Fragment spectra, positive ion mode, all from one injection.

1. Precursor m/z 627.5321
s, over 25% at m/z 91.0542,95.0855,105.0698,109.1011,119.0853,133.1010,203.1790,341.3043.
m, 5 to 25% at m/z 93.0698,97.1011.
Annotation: Likely formula C41H72O5 ([M+H-H2O]+, ion C41H71O4+). Class: Glycerolipids. Elutes at 3366 s.
Peak formulas, by exact mass: 341.3043 C21H41O3+; 203.1790 C15H23+; 133.1010 C10H13+; 119.0853 C9H11+; 109.1011 C8H13+; 105.0698 C8H9+; 97.1011 C7H13+; 95.0855 C7H11+; 93.0698 C7H9+; 91.0542 C7H7+

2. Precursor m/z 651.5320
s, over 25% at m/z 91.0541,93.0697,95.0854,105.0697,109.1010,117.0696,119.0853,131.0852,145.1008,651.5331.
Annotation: Composition C43H71O4+; not identified further. Class: Glycerolipids. Elutes at 3219 s.
Peak formulas, by exact mass: 651.5331 precursor; 145.1008 C11H13+; 131.0852 C10H11+; 119.0853 C9H11+; 117.0696 C9H9+; 109.1010 C8H13+; 105.0697 C8H9+; 95.0854 C7H11+; 93.0697 C7H9+; 91.0541 C7H7+

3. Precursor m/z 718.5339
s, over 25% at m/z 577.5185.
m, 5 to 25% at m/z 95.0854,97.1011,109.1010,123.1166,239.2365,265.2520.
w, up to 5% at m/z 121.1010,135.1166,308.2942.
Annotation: Fragments are those of a phosphatidylethanolamine. Mass fits PE 34:1, C39H76NO8P, as [M+H]+. Elutes at 3316 s.
Peak formulas, by exact mass: 577.5185 C37H69O4+; 308.2942 C20H38NO+; 265.2520 C18H33O+; 239.2365 C16H31O+; 135.1166 C10H15+; 123.1166 C9H15+; 121.1010 C9H13+; 109.1010 C8H13+; 97.1011 C7H13+; 95.0854 C7H11+

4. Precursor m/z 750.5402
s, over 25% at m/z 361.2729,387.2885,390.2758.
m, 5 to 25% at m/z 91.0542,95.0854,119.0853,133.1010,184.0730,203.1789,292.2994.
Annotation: Composition C43H77NO7P+; not identified further. Class: Glycerophospholipids. Elutes at 3299 s.
Peak formulas, by exact mass: 390.2758 C20H41NO4P+; 387.2885 C25H39O3+; 361.2729 C23H37O3+; 292.2994 C20H38N+; 203.1789 C15H23+; 184.0730 C5H15NO4P+; 133.1010 C10H13+; 119.0853 C9H11+; 95.0854 C7H11+; 91.0542 C7H7+

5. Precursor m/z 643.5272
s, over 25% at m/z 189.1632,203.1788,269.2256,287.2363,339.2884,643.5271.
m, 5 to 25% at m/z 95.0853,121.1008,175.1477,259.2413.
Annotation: Likely formula C41H70O5 ([M+H]+, ion C41H71O5+). Class: Glycerolipids. Elutes at 3534 s.
Peak formulas, by exact mass: 643.5271 precursor; 339.2884 C21H39O3+; 287.2363 C20H31O+; 269.2256 C20H29+; 259.2413 C19H31+; 203.1788 C15H23+; 189.1632 C14H21+; 175.1477 C13H19+; 121.1008 C9H13+; 95.0853 C7H11+

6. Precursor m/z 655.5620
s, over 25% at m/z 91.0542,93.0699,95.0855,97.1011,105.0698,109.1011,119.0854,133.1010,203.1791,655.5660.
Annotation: Likely formula C43H76O5 ([M+H-H2O]+, ion C43H75O4+). Class: Glycerolipids. Elutes at 3479 s.
Peak formulas, by exact mass: 655.5660 precursor; 203.1791 C15H23+; 133.1010 C10H13+; 119.0854 C9H11+; 109.1011 C8H13+; 105.0698 C8H9+; 97.1011 C7H13+; 95.0855 C7H11+; 93.0699 C7H9+; 91.0542 C7H7+

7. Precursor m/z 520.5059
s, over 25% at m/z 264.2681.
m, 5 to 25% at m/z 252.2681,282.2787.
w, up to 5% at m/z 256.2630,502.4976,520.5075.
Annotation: ceramide; Cer 18:1;O2/16:0; C34H67NO3; [M+H-H2O]+. Elutes at 3332 s.
Peak formulas, by exact mass: 520.5075 precursor; 282.2787 C18H36NO+; 264.2681 C18H34N+; 252.2681 C17H34N+

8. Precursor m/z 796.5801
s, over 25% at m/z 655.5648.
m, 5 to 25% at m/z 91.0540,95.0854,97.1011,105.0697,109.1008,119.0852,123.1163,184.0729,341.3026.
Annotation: Composition C45H83NO8P+; not identified further. Class: Glycerophospholipids. Elutes at 3507 s.
Peak formulas, by exact mass: 655.5648 C43H75O4+; 341.3026 C21H41O3+; 184.0729 C5H15NO4P+; 123.1163 C9H15+; 119.0852 C9H11+; 109.1008 C8H13+; 105.0697 C8H9+; 97.1011 C7H13+; 95.0854 C7H11+; 91.0540 C7H7+

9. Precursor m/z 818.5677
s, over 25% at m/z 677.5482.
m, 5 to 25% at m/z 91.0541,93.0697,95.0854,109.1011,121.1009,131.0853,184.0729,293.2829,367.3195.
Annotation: Composition C47H81NO8P+; not identified further. Class: Glycerophospholipids. Elutes at 3348 s.
Peak formulas, by exact mass: 677.5482 C45H73O4+; 367.3195 C23H43O3+; 293.2829 C20H37O+; 184.0729 C5H15NO4P+; 131.0853 C10H11+; 121.1009 C9H13+; 109.1011 C8H13+; 95.0854 C7H11+; 93.0697 C7H9+; 91.0541 C7H7+

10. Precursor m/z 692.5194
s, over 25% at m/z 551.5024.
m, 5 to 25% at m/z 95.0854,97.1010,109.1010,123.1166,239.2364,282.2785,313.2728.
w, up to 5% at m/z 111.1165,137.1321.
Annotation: Lipid: PE 32:0 (C37H74NO8P, [M+H]+). Elutes at 3300 s.
Peak formulas, by exact mass: 551.5024 C35H67O4+; 313.2728 C19H37O3+; 282.2785 C18H36NO+; 239.2364 C16H31O+; 137.1321 C10H17+; 123.1166 C9H15+; 109.1010 C8H13+; 97.1010 C7H13+; 95.0854 C7H11+

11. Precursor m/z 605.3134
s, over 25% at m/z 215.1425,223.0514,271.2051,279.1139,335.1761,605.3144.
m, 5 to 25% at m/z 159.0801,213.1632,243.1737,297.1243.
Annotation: Neutral formula C33H50O6P2 ([M+H]+); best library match Bis (2,4-di-tert-butylphenyl) pentaerythritol diphosphite, SMILES CC(C)(C)c1ccc(OP2OCC3(CO2)COP(Oc2ccc(C(C)(C)C)cc2C(C)(C)C)OC3)c(C(C)(C)C)c1. Elutes at 3433 s.
Peak formulas, by exact mass: 605.3144 precursor; 335.1761 C19H28O3P+; 279.1139 C15H20O3P+; 271.2051 C19H27O+; 243.1737 C17H23O+; 223.0514 C11H12O3P+; 215.1425 C15H19O+; 213.1632 C16H21+; 159.0801 C11H11O+

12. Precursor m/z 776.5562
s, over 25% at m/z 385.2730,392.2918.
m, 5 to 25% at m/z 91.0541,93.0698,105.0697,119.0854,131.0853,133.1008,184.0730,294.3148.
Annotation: Composition C45H79NO7P+; not identified further. Class: Glycerophospholipids. Elutes at 3453 s.
Peak formulas, by exact mass: 392.2918 C20H43NO4P+; 385.2730 C25H37O3+; 294.3148 C20H40N+; 184.0730 C5H15NO4P+; 133.1008 C10H13+; 131.0853 C10H11+; 119.0854 C9H11+; 105.0697 C8H9+; 93.0698 C7H9+; 91.0541 C7H7+

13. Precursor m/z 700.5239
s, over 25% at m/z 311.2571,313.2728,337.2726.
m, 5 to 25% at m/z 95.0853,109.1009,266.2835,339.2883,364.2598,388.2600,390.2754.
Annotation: Likely formula C39H74NO7P ([M+H]+, ion C39H75NO7P+). Class: Glycerophospholipids. Elutes at 3303 s.
Peak formulas, by exact mass: 390.2754 C20H41NO4P+; 388.2600 C20H39NO4P+; 364.2598 C18H39NO4P+; 339.2883 C21H39O3+; 337.2726 C21H37O3+; 313.2728 C19H37O3+; 311.2571 C19H35O3+; 266.2835 C18H36N+; 109.1009 C8H13+; 95.0853 C7H11+

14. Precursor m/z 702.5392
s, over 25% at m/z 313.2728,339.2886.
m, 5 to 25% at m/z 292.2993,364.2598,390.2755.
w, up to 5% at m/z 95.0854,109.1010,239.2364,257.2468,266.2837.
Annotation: Composition C39H77NO7P+; not identified further. Class: Glycerophospholipids. Elutes at 3421 s.
Peak formulas, by exact mass: 390.2755 C20H41NO4P+; 364.2598 C18H39NO4P+; 339.2886 C21H39O3+; 313.2728 C19H37O3+; 292.2993 C20H38N+; 257.2468 C16H33O2+; 95.0854 C7H11+

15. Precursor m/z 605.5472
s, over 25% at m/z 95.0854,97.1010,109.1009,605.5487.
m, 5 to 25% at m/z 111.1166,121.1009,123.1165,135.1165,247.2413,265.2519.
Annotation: Likely formula C39H74O5 ([M+H-H2O]+, ion C39H73O4+). Class: Glycerolipids. Elutes at 3495 s.
Peak formulas, by exact mass: 605.5487 precursor; 265.2519 C18H33O+; 247.2413 C18H31+; 135.1165 C10H15+; 123.1165 C9H15+; 121.1009 C9H13+; 111.1166 C8H15+; 109.1009 C8H13+; 97.1010 C7H13+; 95.0854 C7H11+

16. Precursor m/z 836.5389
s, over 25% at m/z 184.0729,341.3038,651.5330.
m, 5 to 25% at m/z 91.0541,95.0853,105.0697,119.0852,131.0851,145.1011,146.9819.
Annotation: Lipid PS 40:6 (C46H78NO10P, [M+H]+); chains and positions are not fixed. Elutes at 3531 s.
Peak formulas, by exact mass: 341.3038 C21H41O3+; 184.0729 C5H15NO4P+; 145.1011 C11H13+; 131.0851 C10H11+; 119.0852 C9H11+; 105.0697 C8H9+; 95.0853 C7H11+; 91.0541 C7H7+

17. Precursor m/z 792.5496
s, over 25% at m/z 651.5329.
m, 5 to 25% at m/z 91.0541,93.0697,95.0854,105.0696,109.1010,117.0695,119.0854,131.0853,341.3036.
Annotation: phosphatidylethanolamine; PE 40:6; C45H78NO8P; [M+H]+. Sum composition; the individual chains are not resolved. Elutes at 3359 s.
Peak formulas, by exact mass: 651.5329 C43H71O4+; 341.3036 C21H41O3+; 131.0853 C10H11+; 119.0854 C9H11+; 117.0695 C9H9+; 109.1010 C8H13+; 105.0696 C8H9+; 95.0854 C7H11+; 93.0697 C7H9+; 91.0541 C7H7+

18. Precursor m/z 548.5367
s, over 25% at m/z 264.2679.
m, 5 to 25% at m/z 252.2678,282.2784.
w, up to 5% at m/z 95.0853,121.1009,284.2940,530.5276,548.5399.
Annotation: ceramide; Cer 18:1;O2/18:0; C36H71NO3; [M+H-H2O]+. Elutes at 3327 s.
Peak formulas, by exact mass: 548.5399 precursor; 282.2784 C18H36NO+; 264.2679 C18H34N+; 252.2678 C17H34N+

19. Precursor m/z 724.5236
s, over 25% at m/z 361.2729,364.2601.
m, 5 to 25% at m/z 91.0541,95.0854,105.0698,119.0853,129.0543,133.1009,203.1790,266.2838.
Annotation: Composition C41H75NO7P+; not identified further. Class: Glycerophospholipids. Elutes at 3280 s.
Peak formulas, by exact mass: 364.2601 C18H39NO4P+; 361.2729 C23H37O3+; 266.2838 C18H36N+; 203.1790 C15H23+; 133.1009 C10H13+; 129.0543 C6H9O3+; 119.0853 C9H11+; 105.0698 C8H9+; 95.0854 C7H11+; 91.0541 C7H7+

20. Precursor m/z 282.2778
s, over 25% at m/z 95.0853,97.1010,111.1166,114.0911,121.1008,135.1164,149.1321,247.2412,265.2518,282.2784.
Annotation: [M+H]+ of FA 18:1 amide, C18H35NO; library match, given at the level the spectrum supports. (fatty acid amide). Elutes at 3497 s.
Peak formulas, by exact mass: 282.2784 precursor; 265.2518 C18H33O+ (loss of NH3); 247.2412 C18H31+ (loss of H2O + NH3); 149.1321 C11H17+; 135.1164 C10H15+; 121.1008 C9H13+; 114.0911 C6H12NO+; 111.1166 C8H15+; 97.1010 C7H13+; 95.0853 C7H11+

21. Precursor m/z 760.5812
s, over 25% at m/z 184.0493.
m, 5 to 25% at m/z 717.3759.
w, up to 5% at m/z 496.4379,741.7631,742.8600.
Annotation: Composition C42H83NO8P+; not identified further. Class: Glycerophospholipids. Elutes at 3480 s.

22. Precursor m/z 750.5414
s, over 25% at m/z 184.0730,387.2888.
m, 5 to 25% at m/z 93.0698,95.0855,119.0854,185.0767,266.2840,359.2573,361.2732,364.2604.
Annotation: Composition C43H77NO7P+; not identified further. Class: Glycerophospholipids. Elutes at 3361 s.
Peak formulas, by exact mass: 387.2888 C25H39O3+; 364.2604 C18H39NO4P+; 361.2732 C23H37O3+; 359.2573 C23H35O3+; 266.2840 C18H36N+; 184.0730 C5H15NO4P+; 119.0854 C9H11+; 95.0855 C7H11+; 93.0698 C7H9+

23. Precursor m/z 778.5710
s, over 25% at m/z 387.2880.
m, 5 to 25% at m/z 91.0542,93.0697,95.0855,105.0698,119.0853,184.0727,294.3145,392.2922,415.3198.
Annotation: Composition C45H81NO7P+; not identified further. Class: Glycerophospholipids. Elutes at 3482 s.
Peak formulas, by exact mass: 415.3198 C27H43O3+; 387.2880 C25H39O3+; 294.3145 C20H40N+; 184.0727 C5H15NO4P+; 119.0853 C9H11+; 105.0698 C8H9+; 95.0855 C7H11+; 93.0697 C7H9+; 91.0542 C7H7+

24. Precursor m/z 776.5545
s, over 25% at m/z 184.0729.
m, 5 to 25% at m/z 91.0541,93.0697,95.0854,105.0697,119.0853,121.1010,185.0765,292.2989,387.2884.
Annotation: Composition C45H79NO7P+; not identified further. Class: Glycerophospholipids. Elutes at 3328 s.
Peak formulas, by exact mass: 387.2884 C25H39O3+; 292.2989 C20H38N+; 184.0729 C5H15NO4P+; 121.1010 C9H13+; 119.0853 C9H11+; 105.0697 C8H9+; 95.0854 C7H11+; 93.0697 C7H9+; 91.0541 C7H7+

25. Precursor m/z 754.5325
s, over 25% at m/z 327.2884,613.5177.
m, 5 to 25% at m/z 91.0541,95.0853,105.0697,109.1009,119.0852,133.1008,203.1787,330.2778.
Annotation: Fragments are those of a phosphatidylethanolamine. Mass fits PE 37:4, C42H76NO8P, as [M+H]+. Elutes at 3282 s.
Peak formulas, by exact mass: 613.5177 C40H69O4+; 330.2778 C22H36NO+; 327.2884 C20H39O3+; 203.1787 C15H23+; 133.1008 C10H13+; 119.0852 C9H11+; 109.1009 C8H13+; 105.0697 C8H9+; 95.0853 C7H11+; 91.0541 C7H7+

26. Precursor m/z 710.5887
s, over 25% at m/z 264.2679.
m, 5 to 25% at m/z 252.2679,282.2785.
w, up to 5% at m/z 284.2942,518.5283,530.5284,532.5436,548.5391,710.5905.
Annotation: Likely formula C42H81NO8 ([M+H-H2O]+, ion C42H80NO7+). Class: Sphingolipids. Elutes at 3322 s.
Peak formulas, by exact mass: 710.5905 precursor; 548.5391 C36H70NO2+; 532.5436 C36H70NO+; 282.2785 C18H36NO+; 264.2679 C18H34N+; 252.2679 C17H34N+

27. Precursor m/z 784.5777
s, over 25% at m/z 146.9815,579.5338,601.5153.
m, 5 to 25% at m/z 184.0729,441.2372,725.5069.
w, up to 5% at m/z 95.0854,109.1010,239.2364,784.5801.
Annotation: Best ion formula, uncertain: C42H84NNaO8P+. Class: Glycerophospholipids. Elutes at 3415 s.
Peak formulas, by exact mass: 784.5801 precursor; 725.5069 C39H75NaO8P+ (loss of C3H9N); 441.2372 C21H39NaO6P+; 146.9815 C2H5NaO4P+

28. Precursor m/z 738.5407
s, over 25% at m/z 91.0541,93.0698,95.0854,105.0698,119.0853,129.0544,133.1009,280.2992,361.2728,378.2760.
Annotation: Composition C42H77NO7P+; not identified further. Class: Glycerophospholipids. Elutes at 3387 s.
Peak formulas, by exact mass: 378.2760 C19H41NO4P+; 361.2728 C23H37O3+; 280.2992 C19H38N+; 133.1009 C10H13+; 129.0544 C6H9O3+; 119.0853 C9H11+; 105.0698 C8H9+; 95.0854 C7H11+; 93.0698 C7H9+; 91.0541 C7H7+

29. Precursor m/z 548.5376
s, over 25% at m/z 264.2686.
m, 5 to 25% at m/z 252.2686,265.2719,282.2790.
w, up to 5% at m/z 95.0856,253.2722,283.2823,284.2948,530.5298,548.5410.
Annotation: Level 3: Cer 18:1;O2/18:0 | C36H71NO3 | [M+H-H2O]+. Elutes at 3497 s.
Peak formulas, by exact mass: 548.5410 precursor; 282.2790 C18H36NO+; 264.2686 C18H34N+; 252.2686 C17H34N+

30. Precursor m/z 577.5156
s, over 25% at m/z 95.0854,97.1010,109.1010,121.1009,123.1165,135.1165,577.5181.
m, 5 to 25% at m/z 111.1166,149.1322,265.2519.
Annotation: Composition C37H69O4+; not identified further. Class: Glycerolipids. Elutes at 3321 s.
Peak formulas, by exact mass: 577.5181 precursor; 265.2519 C18H33O+; 149.1322 C11H17+; 135.1165 C10H15+; 123.1165 C9H15+; 121.1009 C9H13+; 111.1166 C8H15+; 109.1010 C8H13+; 97.1010 C7H13+; 95.0854 C7H11+

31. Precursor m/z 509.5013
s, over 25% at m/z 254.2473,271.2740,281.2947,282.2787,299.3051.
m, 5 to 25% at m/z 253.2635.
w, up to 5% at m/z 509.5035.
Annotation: Likely formula C32H64N2O2 ([M+H]+, ion C32H65N2O2+). Class: Fatty Acyls. Elutes at 3216 s.
Peak formulas, by exact mass: 509.5035 precursor; 299.3051 C18H39N2O+; 282.2787 C18H36NO+; 281.2947 C18H37N2+; 271.2740 C16H35N2O+; 254.2473 C16H32NO+; 253.2635 C16H33N2+
Structure candidates for C32H64N2O2 [M+H]+, most likely first: N-[2-(tetradecanoylamino)ethyl]hexadecanamide, CCCCCCCCCCCCCCCC(=O)NCCNC(=O)CCCCCCCCCCCCC: 50%; other: 50%

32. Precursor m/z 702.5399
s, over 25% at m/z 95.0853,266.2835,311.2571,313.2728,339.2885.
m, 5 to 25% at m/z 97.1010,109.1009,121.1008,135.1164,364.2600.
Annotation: Likely formula C39H76NO7P ([M+H]+, ion C39H77NO7P+). Class: Glycerophospholipids. Elutes at 3483 s.
Peak formulas, by exact mass: 364.2600 C18H39NO4P+; 339.2885 C21H39O3+; 313.2728 C19H37O3+; 311.2571 C19H35O3+; 266.2835 C18H36N+; 135.1164 C10H15+; 121.1008 C9H13+; 109.1009 C8H13+; 97.1010 C7H13+; 95.0853 C7H11+

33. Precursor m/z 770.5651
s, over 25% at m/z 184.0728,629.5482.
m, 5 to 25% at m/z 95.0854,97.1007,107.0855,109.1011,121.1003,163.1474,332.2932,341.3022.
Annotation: Composition C43H81NO8P+; not identified further. Class: Glycerophospholipids. Elutes at 3443 s.
Peak formulas, by exact mass: 629.5482 C41H73O4+; 332.2932 C22H38NO+; 184.0728 C5H15NO4P+; 163.1474 C12H19+; 121.1003 C9H13+; 109.1011 C8H13+; 107.0855 C8H11+; 97.1007 C7H13+; 95.0854 C7H11+

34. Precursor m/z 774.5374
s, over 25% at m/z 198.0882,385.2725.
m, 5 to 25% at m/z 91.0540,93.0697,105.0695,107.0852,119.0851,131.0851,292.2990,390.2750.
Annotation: Composition C45H77NO7P+; not identified further. Class: Glycerophospholipids. Elutes at 3256 s.
Peak formulas, by exact mass: 390.2750 C20H41NO4P+; 292.2990 C20H38N+; 198.0882 C6H17NO4P+; 131.0851 C10H11+; 119.0851 C9H11+; 107.0852 C8H11+; 105.0695 C8H9+; 93.0697 C7H9+; 91.0540 C7H7+

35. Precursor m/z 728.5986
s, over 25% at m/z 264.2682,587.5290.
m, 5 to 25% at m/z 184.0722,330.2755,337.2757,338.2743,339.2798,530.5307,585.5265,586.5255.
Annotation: HexCer 18:1;O2/18:0, C42H81NO8, [M+H]+; hexosylceramide by its class-specific fragments. Elutes at 3320 s.
Peak formulas, by exact mass: 530.5307 C36H68NO+; 264.2682 C18H34N+

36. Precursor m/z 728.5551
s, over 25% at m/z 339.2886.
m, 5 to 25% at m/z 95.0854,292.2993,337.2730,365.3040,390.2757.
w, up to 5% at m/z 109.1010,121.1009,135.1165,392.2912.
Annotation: Likely formula C41H78NO7P ([M+H]+, ion C41H79NO7P+). Class: Glycerophospholipids. Elutes at 3518 s.
Peak formulas, by exact mass: 392.2912 C20H43NO4P+; 390.2757 C20H41NO4P+; 365.3040 C23H41O3+; 339.2886 C21H39O3+; 337.2730 C21H37O3+; 292.2993 C20H38N+; 135.1165 C10H15+; 121.1009 C9H13+; 109.1010 C8H13+; 95.0854 C7H11+

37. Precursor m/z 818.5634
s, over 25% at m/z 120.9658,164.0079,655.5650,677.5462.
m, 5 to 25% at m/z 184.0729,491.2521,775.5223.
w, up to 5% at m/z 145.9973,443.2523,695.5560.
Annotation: Composition C45H82NNaO8P+; not identified further. Class: Glycerophospholipids. Elutes at 3486 s.
Peak formulas, by exact mass: 775.5223 C43H77NaO8P+ (loss of C2H5N); 677.5462 C43H74NaO4+; 491.2521 C25H41NaO6P+; 164.0079 C2H8NNaO4P+

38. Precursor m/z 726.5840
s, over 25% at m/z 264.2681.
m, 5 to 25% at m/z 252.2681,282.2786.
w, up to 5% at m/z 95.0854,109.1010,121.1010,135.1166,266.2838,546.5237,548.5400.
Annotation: hexosylceramide; HexCer 18:1;O2/18:1; C42H79NO8; [M+H]+. Elutes at 3267 s.
Peak formulas, by exact mass: 282.2786 C18H36NO+; 264.2681 C18H34N+; 252.2681 C17H34N+

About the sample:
Species: Mus musculus
Mass spectrometer: LTQ Orbitrap Velos
Time: 4 days
Extract: MPLEx chloroform/methanol, lipid phase
Method: LC-MS/MS lipidomics, positive mode, C18 150 mm
Strain: C57BL/6J
Treatment: mock (PBS)
Material: brain cortex
Dataset: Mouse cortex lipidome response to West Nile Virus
Keywords: omics, lipidomics, WNV
